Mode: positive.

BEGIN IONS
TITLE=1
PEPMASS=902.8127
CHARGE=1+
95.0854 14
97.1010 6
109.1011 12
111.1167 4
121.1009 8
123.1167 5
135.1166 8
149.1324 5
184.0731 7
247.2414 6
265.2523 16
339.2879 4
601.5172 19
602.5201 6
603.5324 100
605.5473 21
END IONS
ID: Lipid: TG 54:3 (C57H104O6, [M+NH4]+). Only the total of carbons and double bonds is known. Retention 79.9 min.
Annotated peaks: 95.0854: C7H11+ | 97.1010: C7H13+ | 109.1011: C8H13+ | 111.1167: C8H15+ | 121.1009: C9H13+ | 123.1167: C9H15+ | 135.1166: C10H15+ | 149.1324: C11H17+ | 247.2414: C18H31+ | 265.2523: C18H33O+ | 339.2879: C21H39O3+ | 601.5172: C39H69O4+ | 603.5324: C39H71O4+ | 605.5473: C39H73O4+

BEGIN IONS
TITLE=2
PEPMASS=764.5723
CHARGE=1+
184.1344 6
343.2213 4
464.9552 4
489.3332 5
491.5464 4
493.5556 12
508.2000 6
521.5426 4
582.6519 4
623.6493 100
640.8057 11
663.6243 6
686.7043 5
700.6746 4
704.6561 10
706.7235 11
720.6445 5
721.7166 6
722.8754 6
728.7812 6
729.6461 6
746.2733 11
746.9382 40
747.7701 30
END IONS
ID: No confident match or formula. Retention 81.3 min.

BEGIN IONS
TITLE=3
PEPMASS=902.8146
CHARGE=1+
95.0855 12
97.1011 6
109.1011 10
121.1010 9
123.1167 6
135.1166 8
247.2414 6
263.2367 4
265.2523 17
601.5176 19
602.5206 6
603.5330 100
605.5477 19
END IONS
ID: Lipid: TG 54:3 (C57H104O6, [M+NH4]+). Retention 78.8 min.
Annotated peaks: 95.0855: C7H11+ | 97.1011: C7H13+ | 109.1011: C8H13+ | 121.1010: C9H13+ | 123.1167: C9H15+ | 135.1166: C10H15+ | 247.2414: C18H31+ | 263.2367: C18H31O+ | 265.2523: C18H33O+ | 601.5176: C39H69O4+ | 603.5330: C39H71O4+ | 605.5477: C39H73O4+

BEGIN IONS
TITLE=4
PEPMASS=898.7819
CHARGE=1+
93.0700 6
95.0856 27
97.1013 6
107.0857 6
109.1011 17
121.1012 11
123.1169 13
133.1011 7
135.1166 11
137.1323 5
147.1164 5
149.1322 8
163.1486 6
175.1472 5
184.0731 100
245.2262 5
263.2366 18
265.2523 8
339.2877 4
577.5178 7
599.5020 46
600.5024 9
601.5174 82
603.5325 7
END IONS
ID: Lipid: TG 54:5 (C57H100O6, [M+NH4]+). Retention 80.8 min.
Annotated peaks: 93.0700: C7H9+ | 95.0856: C7H11+ | 97.1013: C7H13+ | 107.0857: C8H11+ | 109.1011: C8H13+ | 121.1012: C9H13+ | 123.1169: C9H15+ | 133.1011: C10H13+ | 135.1166: C10H15+ | 137.1323: C10H17+ | 147.1164: C11H15+ | 149.1322: C11H17+ | 163.1486: C12H19+ | 175.1472: C13H19+ | 245.2262: C18H29+ | 263.2366: C18H31O+ | 265.2523: C18H33O+ | 339.2877: C21H39O3+ | 577.5178: C37H69O4+ | 599.5020: C39H67O4+ | 601.5174: C39H69O4+ | 603.5325: C39H71O4+

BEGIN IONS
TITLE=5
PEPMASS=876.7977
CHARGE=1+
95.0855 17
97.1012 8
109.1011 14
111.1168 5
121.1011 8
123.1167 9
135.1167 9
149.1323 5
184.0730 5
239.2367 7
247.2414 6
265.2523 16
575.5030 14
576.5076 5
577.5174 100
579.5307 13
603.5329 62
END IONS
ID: [M+NH4]+ of TG 52:2, C55H102O6 (rule-based lipid annotation). Retention 78.5 min.
Annotated peaks: 95.0855: C7H11+ | 97.1012: C7H13+ | 109.1011: C8H13+ | 111.1168: C8H15+ | 121.1011: C9H13+ | 123.1167: C9H15+ | 135.1167: C10H15+ | 149.1323: C11H17+ | 239.2367: C16H31O+ | 247.2414: C18H31+ | 265.2523: C18H33O+ | 575.5030: C37H67O4+ | 577.5174: C37H69O4+ | 579.5307: C37H71O4+ | 603.5329: C39H71O4+

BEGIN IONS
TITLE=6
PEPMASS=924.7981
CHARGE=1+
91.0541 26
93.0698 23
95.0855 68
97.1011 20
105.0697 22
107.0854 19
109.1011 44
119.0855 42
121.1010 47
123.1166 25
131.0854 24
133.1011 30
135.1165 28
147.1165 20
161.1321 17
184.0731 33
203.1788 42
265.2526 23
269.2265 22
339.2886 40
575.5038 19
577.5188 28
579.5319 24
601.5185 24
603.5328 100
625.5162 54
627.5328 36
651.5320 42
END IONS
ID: Level 3: TG 56:6 | C59H102O6 | [M+NH4]+. Retention 77.5 min.
Annotated peaks: 91.0541: C7H7+ | 93.0698: C7H9+ | 95.0855: C7H11+ | 97.1011: C7H13+ | 105.0697: C8H9+ | 107.0854: C8H11+ | 109.1011: C8H13+ | 119.0855: C9H11+ | 121.1010: C9H13+ | 123.1166: C9H15+ | 131.0854: C10H11+ | 133.1011: C10H13+ | 135.1165: C10H15+ | 147.1165: C11H15+ | 161.1321: C12H17+ | 203.1788: C15H23+ | 265.2526: C18H33O+ | 269.2265: C20H29+ | 339.2886: C21H39O3+ | 575.5038: C37H67O4+ | 577.5188: C37H69O4+ | 579.5319: C37H71O4+ | 601.5185: C39H69O4+ | 603.5328: C39H71O4+ | 625.5162: C41H69O4+ | 627.5328: C41H71O4+ | 651.5320: C43H71O4+

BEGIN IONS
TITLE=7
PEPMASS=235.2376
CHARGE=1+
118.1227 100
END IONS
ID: The ion is C12H31N2O2+. Retention 78.7 min.
Annotated peaks: 118.1227: C6H16NO+

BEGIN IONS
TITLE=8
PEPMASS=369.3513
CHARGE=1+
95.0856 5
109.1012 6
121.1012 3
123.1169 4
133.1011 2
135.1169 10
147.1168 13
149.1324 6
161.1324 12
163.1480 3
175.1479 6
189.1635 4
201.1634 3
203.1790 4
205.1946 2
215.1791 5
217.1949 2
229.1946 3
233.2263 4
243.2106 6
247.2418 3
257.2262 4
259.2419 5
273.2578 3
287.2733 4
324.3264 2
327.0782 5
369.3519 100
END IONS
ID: The ion is C27H45+. Retention 77.9 min.
Annotated peaks: 95.0856: C7H11+ | 109.1012: C8H13+ | 121.1012: C9H13+ | 123.1169: C9H15+ | 133.1011: C10H13+ | 135.1169: C10H15+ | 147.1168: C11H15+ | 149.1324: C11H17+ | 161.1324: C12H17+ | 163.1480: C12H19+ | 175.1479: C13H19+ | 189.1635: C14H21+ | 201.1634: C15H21+ | 203.1790: C15H23+ | 205.1946: C15H25+ | 215.1791: C16H23+ | 217.1949: C16H25+ | 229.1946: C17H25+ | 233.2263: C17H29+ | 243.2106: C18H27+ | 247.2418: C18H31+ | 257.2262: C19H29+ | 259.2419: C19H31+ | 273.2578: C20H33+ loss of C7H12 | 287.2733: C21H35+ loss of C6H10 | 369.3519: precursor

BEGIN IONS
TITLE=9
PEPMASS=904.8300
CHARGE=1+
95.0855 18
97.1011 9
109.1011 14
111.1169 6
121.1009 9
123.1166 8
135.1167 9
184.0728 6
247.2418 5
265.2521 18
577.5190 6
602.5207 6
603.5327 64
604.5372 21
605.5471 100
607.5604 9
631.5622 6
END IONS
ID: Level 3: TG 54:2 | C57H106O6 | [M+NH4]+. Retention 78.2 min.
Annotated peaks: 95.0855: C7H11+ | 97.1011: C7H13+ | 109.1011: C8H13+ | 111.1169: C8H15+ | 121.1009: C9H13+ | 123.1166: C9H15+ | 135.1167: C10H15+ | 247.2418: C18H31+ | 265.2521: C18H33O+ | 577.5190: C37H69O4+ | 603.5327: C39H71O4+ | 605.5471: C39H73O4+ | 631.5622: C41H75O4+

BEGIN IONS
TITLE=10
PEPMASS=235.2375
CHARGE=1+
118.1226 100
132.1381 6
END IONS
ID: The ion is C12H31N2O2+. Retention 79.8 min.
Annotated peaks: 118.1226: C6H16NO+ | 132.1381: C7H18NO+

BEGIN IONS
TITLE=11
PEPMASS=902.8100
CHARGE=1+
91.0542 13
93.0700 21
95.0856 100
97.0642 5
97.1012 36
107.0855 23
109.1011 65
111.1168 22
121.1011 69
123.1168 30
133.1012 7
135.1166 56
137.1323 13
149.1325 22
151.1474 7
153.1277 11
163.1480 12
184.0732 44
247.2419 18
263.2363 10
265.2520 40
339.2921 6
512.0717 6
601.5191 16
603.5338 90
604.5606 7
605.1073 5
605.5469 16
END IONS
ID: [M+NH4]+ of TG 54:3, C57H104O6 (rule-based lipid annotation). Only the total of carbons and double bonds is known. Retention 81.1 min.
Annotated peaks: 91.0542: C7H7+ | 93.0700: C7H9+ | 95.0856: C7H11+ | 97.0642: C6H9O+ | 97.1012: C7H13+ | 107.0855: C8H11+ | 109.1011: C8H13+ | 111.1168: C8H15+ | 121.1011: C9H13+ | 123.1168: C9H15+ | 133.1012: C10H13+ | 135.1166: C10H15+ | 137.1323: C10H17+ | 149.1325: C11H17+ | 151.1474: C11H19+ | 153.1277: C10H17O+ | 163.1480: C12H19+ | 247.2419: C18H31+ | 263.2363: C18H31O+ | 265.2520: C18H33O+ | 601.5191: C39H69O4+ | 603.5338: C39H71O4+ | 605.5469: C39H73O4+

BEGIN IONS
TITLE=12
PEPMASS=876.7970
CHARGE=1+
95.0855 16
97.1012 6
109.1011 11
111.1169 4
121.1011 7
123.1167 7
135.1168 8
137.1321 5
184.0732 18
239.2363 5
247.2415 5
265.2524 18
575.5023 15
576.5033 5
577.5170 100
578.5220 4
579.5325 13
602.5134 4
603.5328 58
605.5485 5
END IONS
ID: triacylglycerol; TG 52:2; C55H102O6; [M+NH4]+. Only the total of carbons and double bonds is known. Retention 80.8 min.
Annotated peaks: 95.0855: C7H11+ | 97.1012: C7H13+ | 109.1011: C8H13+ | 111.1169: C8H15+ | 121.1011: C9H13+ | 123.1167: C9H15+ | 135.1168: C10H15+ | 137.1321: C10H17+ | 239.2363: C16H31O+ | 247.2415: C18H31+ | 265.2524: C18H33O+ | 575.5023: C37H67O4+ | 577.5170: C37H69O4+ | 579.5325: C37H71O4+ | 603.5328: C39H71O4+ | 605.5485: C39H73O4+

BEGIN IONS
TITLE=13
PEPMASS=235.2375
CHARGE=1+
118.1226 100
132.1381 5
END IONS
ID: The ion is C12H31N2O2+. Retention 82.1 min.
Annotated peaks: 118.1226: C6H16NO+ | 132.1381: C7H18NO+

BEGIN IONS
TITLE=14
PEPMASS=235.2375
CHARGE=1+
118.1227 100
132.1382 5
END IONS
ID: The ion is C12H31N2O2+. Retention 81.0 min.
Annotated peaks: 118.1227: C6H16NO+ | 132.1382: C7H18NO+

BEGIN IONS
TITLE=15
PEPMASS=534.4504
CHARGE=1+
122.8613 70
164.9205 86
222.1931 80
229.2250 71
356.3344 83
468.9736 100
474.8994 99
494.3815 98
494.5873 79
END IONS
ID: No confident match or formula. Retention 80.0 min.

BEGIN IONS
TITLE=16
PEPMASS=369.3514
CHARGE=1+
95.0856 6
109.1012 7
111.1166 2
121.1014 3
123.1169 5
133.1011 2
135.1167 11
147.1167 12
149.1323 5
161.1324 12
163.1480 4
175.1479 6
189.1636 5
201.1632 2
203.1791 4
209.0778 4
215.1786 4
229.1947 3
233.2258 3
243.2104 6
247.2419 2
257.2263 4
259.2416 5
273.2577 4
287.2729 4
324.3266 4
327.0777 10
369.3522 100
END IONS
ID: The ion is C27H45+. Likely class: Steroids and steroid derivatives. Retention 79.5 min.
Annotated peaks: 95.0856: C7H11+ | 109.1012: C8H13+ | 111.1166: C8H15+ | 121.1014: C9H13+ | 123.1169: C9H15+ | 133.1011: C10H13+ | 135.1167: C10H15+ | 147.1167: C11H15+ | 149.1323: C11H17+ | 161.1324: C12H17+ | 163.1480: C12H19+ | 175.1479: C13H19+ | 189.1636: C14H21+ | 201.1632: C15H21+ | 203.1791: C15H23+ | 215.1786: C16H23+ | 229.1947: C17H25+ | 233.2258: C17H29+ | 243.2104: C18H27+ | 247.2419: C18H31+ | 257.2263: C19H29+ | 259.2416: C19H31+ | 273.2577: C20H33+ loss of C7H12 | 287.2729: C21H35+ loss of C6H10 | 369.3522: precursor

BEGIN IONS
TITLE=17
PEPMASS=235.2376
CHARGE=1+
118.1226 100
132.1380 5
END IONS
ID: The ion is C12H31N2O2+. Retention 83.2 min.
Annotated peaks: 118.1226: C6H16NO+ | 132.1380: C7H18NO+

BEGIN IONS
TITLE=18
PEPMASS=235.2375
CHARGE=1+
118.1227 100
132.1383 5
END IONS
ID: The ion is C12H31N2O2+. Retention 84.2 min.
Annotated peaks: 118.1227: C6H16NO+ | 132.1383: C7H18NO+

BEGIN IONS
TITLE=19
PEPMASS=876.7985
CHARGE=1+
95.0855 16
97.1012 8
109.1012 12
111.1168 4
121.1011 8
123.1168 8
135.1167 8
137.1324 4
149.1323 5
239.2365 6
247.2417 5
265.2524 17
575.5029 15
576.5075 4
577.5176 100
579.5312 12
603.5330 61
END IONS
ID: Lipid: TG 52:2 (C55H102O6, [M+NH4]+). Retention 77.3 min.
Annotated peaks: 95.0855: C7H11+ | 97.1012: C7H13+ | 109.1012: C8H13+ | 111.1168: C8H15+ | 121.1011: C9H13+ | 123.1168: C9H15+ | 135.1167: C10H15+ | 137.1324: C10H17+ | 149.1323: C11H17+ | 239.2365: C16H31O+ | 247.2417: C18H31+ | 265.2524: C18H33O+ | 575.5029: C37H67O4+ | 577.5176: C37H69O4+ | 579.5312: C37H71O4+ | 603.5330: C39H71O4+

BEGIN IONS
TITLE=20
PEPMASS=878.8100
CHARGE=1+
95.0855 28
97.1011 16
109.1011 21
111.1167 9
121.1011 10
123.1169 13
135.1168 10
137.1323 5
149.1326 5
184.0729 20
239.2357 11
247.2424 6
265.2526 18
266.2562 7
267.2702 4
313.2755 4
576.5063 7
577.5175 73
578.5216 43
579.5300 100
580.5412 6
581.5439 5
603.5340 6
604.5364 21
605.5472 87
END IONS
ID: [M+NH4]+ of TG 52:1, C55H104O6 (rule-based lipid annotation). Retention 77.4 min.
Annotated peaks: 95.0855: C7H11+ | 97.1011: C7H13+ | 109.1011: C8H13+ | 111.1167: C8H15+ | 121.1011: C9H13+ | 123.1169: C9H15+ | 135.1168: C10H15+ | 137.1323: C10H17+ | 149.1326: C11H17+ | 239.2357: C16H31O+ | 247.2424: C18H31+ | 265.2526: C18H33O+ | 577.5175: C37H69O4+ | 579.5300: C37H71O4+ | 605.5472: C39H73O4+

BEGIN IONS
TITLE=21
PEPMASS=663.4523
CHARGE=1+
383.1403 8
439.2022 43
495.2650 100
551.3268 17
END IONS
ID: Putatively Tris(2,4-di-tert-butylphenyl)phosphate (C42H63O4P, [M+H]+): CC(C)(C)c1ccc(OP(=O)(Oc2ccc(C(C)(C)C)cc2C(C)(C)C)Oc2ccc(C(C)(C)C)cc2C(C)(C)C)c(C(C)(C)C)c1. Retention 79.2 min.
Annotated peaks: 383.1403: C22H24O4P+ | 439.2022: C26H32O4P+ | 495.2650: C30H40O4P+ | 551.3268: C34H48O4P+

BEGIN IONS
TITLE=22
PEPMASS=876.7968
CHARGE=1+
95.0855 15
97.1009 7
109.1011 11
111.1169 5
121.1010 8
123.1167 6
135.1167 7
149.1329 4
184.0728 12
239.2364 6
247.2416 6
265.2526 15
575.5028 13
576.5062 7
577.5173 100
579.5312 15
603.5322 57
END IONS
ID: triacylglycerol; TG 52:2; C55H102O6; [M+NH4]+. Retention 79.6 min.
Annotated peaks: 95.0855: C7H11+ | 97.1009: C7H13+ | 109.1011: C8H13+ | 111.1169: C8H15+ | 121.1010: C9H13+ | 123.1167: C9H15+ | 135.1167: C10H15+ | 149.1329: C11H17+ | 239.2364: C16H31O+ | 247.2416: C18H31+ | 265.2526: C18H33O+ | 575.5028: C37H67O4+ | 577.5173: C37H69O4+ | 579.5312: C37H71O4+ | 603.5322: C39H71O4+

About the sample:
Organism: Mus musculus; MERS coronavirus
MS platform: LTQ Orbitrap Velos
Treatment: icMERS-CoV MA1 infection, 5x10^6 pfu
Method: lipidomics LC-MS/MS positive mode, LTQ Orbitrap Velos, HSS T3
Material: lung
Time: day 4
Strain: C57BL/6J-hDPP4
Dose: 5x10^6 pfu
Study: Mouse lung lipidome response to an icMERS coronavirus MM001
